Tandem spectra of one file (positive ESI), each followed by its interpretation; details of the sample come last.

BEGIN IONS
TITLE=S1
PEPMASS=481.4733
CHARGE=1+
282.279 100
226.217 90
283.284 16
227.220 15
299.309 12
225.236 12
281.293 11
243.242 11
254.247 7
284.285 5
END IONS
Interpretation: Ion C30H61N2O2+, likely [M+H]+ of C30H60N2O2; structure open. Confidence 0.97. It comes off at 10.5 min.
Assigned peaks: 282.279 = C18H36NO+; 254.247 = C16H32NO+; 243.242 = C14H31N2O+; 226.217 = C14H28NO+
Possible structures for C30H60N2O2 [M+H]+ (probability): 0.18 CCCCCCCCCCCCCCCC(=O)NCCNC(=O)CCCCCCCCCCC (in silico); 0.82 other

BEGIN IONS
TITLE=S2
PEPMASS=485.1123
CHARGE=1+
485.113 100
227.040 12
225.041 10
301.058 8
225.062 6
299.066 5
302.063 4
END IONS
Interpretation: Composition C23H21F3N2NaO3S+; not identified further. This ion alone may not settle the call. Confidence 0.90. It comes off at 8.3 min.

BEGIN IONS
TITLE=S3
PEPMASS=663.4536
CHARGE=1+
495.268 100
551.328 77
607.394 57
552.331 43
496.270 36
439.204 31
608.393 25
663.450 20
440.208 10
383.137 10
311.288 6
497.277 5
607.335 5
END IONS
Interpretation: [M+H]+, C42H63O4P, CC(C)(C)c1ccc(OP(=O)(Oc2ccc(C(C)(C)C)cc2C(C)(C)C)Oc2ccc(C(C)(C)C)cc2C(C)(C)C)c(C(C)(C)C)c1, Tris(2,4-di-tert-butylphenyl)phosphate [level 2]. It comes off at 11.8 min.
Assigned peaks: 663.450 = C42H64O4P+ (precursor); 607.394 = C38H56O4P+; 551.328 = C34H48O4P+; 495.268 = C30H40O4P+; 439.204 = C26H32O4P+

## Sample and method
Instrument: maXis
Study design: Food and beverage samples from Italy, including plants, insects, dairy and processed foods, were profiled by untargeted LC-MS/MS after ethanol-water extraction. The design is a survey of many food types, with no treatment groups.
Sample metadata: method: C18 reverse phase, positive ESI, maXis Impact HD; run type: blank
Study: GFOP - Food - Italy - Italy plate2
Tags: food, Italy
Repository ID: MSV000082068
